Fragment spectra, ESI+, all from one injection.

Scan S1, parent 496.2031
115.039; 10 <C5H7O3+>
116.990; 7
134.049; 6
185.080; 100 <C9H13O4+>
186.086; 11
194.055; 7
209.085; 8
227.095; 11
259.072; 9
281.099; 6
301.019; 5
317.124; 14 <C14H21O8+ (C6H13NO5 lost)>
318.125; 9
332.056; 8
347.131; 8 <C15H23O9+ (C5H11NO4 lost)>
350.899; 6
417.128; 8
453.136; 6
ID: Ion C20H34NO13+, likely [M+NH4]+ of C20H30O13; structure open. Confidence 0.95. RT = 135 s

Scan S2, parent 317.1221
167.072; 37 <C9H11O3+ (C5H10O5 lost)>
178.063; 31
179.032; 41
179.068; 14
182.057; 40
185.085; 31
189.051; 16
194.056; 44
197.080; 100 <C10H13O4+ (C4H8O4 lost)>
209.080; 70 <C11H13O4+ (C3H8O4 lost)>
219.101; 15 <C13H15O3+ (CH6O5 lost)>
221.082; 28 <C12H13O4+ (C2H8O4 lost)>
227.093; 83 <C11H15O5+ (C3H6O3 lost)>
235.096; 19 <C13H15O4+ (CH6O4 lost)>
236.069; 14
263.091; 57 <C14H15O5+ (3 H2O lost)>
281.104; 54 <C14H17O6+ (2 H2O lost)>
299.115; 18 <C14H19O7+ (H2O lost)>
ID: Ion C14H21O8+, likely [M+H]+ of C14H20O8; structure open. Confidence 0.95. RT = 136 s

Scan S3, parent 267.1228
129.068; 2
131.085; 2 <C10H11+ (C4H8O5 lost)>
159.078; 5
161.097; 2
170.071; 2
171.083; 2
187.075; 10 <C12H11O2+ (C2H8O3 lost)>
189.091; 3 <C12H13O2+ (C2H6O3 lost)>
199.074; 2
204.080; 5
216.080; 2
219.100; 2 <C13H15O3+ (CH4O2 lost)>
231.102; 3 <C14H15O3+ (2 H2O lost)>
234.089; 2
237.117; 3
249.113; 100 <C14H17O4+ (H2O lost)>
250.117; 14
251.115; 2
ID: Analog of Citrinin (CC1=c2c(C)c(O)c(C(=O)O)c(O)c2=COC1C); mass difference +16.0313, +CH4. 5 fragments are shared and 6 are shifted. So [M+H]+ of C14H18O5. The formula is firmer than the structure. RT = 163 s

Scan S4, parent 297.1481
112.017; 11
133.065; 21 <C9H9O+ (C10H12O2 lost)>
151.039; 83 <C8H7O3+ (C11H14 lost)>
197.096; 9 <C14H13O+ (C5H8O2 lost)>
198.926; 9
199.076; 9 <C13H11O2+ (C6H10O lost)>
211.079; 24
219.079; 15 <C16H11O+ (C3H10O2 lost)>
223.075; 11 <C15H11O2+ (C4H10O lost)>
225.092; 13 <C15H13O2+ (C4H8O lost)>
237.091; 12 <C16H13O2+ (C3H8O lost)>
251.110; 13
259.094; 11
279.141; 100 <C19H19O2+ (H2O lost)>
280.158; 22
286.079; 17
295.156; 15
297.149; 75 <C19H21O3+ precursor>
ID: Tentative composition C19H21O3+. Confidence 0.84. RT = 199 s

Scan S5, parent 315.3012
88.075; 4
107.087; 4 <C8H11+>
133.065; 8
140.115; 4
149.058; 4
183.175; 8 <C12H23O+ (C6H16N2O lost)>
212.203; 13 <C13H26NO+ (C5H13NO lost)>
217.073; 4
240.196; 59
240.241; 3
241.214; 6 <C15H29O2+ (C3H10N2 lost)>
254.248; 100 <C16H32NO+ (C2H7NO lost)>
255.252; 7
298.094; 4
298.270; 18
299.901; 3
299.963; 3
315.302; 76 <C18H39N2O2+ precursor>
ID: Ion C18H39N2O2+, likely [M+H]+ of C18H38N2O2; structure open. Confidence 0.91. RT = 307 s

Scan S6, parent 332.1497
105.034; 8 <C7H5O+ benzoyl>
149.060; 100 <C9H9O2+ (*CCOC(=O)c1ccccc1)>
150.063; 12
160.993; 1
197.009; 1
215.024; 4
315.122; 2
ID: C18H18O5, seen as [M+NH4]+; assigned to Diethylene glycol dibenzoate, O=C(OCCOCCOC(=O)c1ccccc1)c1ccccc1. Class: Benzene and substituted derivatives. Confidence 0.97. RT = 323 s.
Structure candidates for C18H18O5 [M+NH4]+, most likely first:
97% Diethylene glycol dibenzoate, O=C(OCCOCCOC(=O)c1ccccc1)c1ccccc1
3% other

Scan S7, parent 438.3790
89.062; 3
133.086; 13
141.094; 1
152.101; 1
177.115; 2
177.133; 2
195.120; 2
214.208; 1
239.149; 100 <C10H23O6+ (C13H29N lost)>
240.154; 9
323.229; 1
361.368; 1
393.248; 1
408.862; 1
421.190; 2
421.355; 11 <C23H49O6+ (NH3 lost)>
422.355; 3
438.378; 10 <C23H52NO6+ precursor>
ID: Ion C23H52NO6+, likely [M+NH4]+ of C23H48O6; structure open. Class: Organooxygen compounds. Confidence 0.93. RT = 415 s.
Structure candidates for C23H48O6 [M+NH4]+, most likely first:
16% 2-[2-[2-[2-(2-tridecoxyethoxy)ethoxy]ethoxy]ethoxy]ethanol, CCCCCCCCCCCCCOCCOCCOCCOCCOCCO
12% CCCCCCCCCCCC(C)OCCOCCOCCOCCOCCO (in silico)
72% other

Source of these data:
Organism: Homo sapiens
Instrument: maXis
This injection: extract: ethanol-water 1:1; method: C18 reverse phase, ESI positive, maXis; material: facial skin swab; clinical group: healthy
Study: Shiseido skin samples
Tags: skin, beauty products
Repository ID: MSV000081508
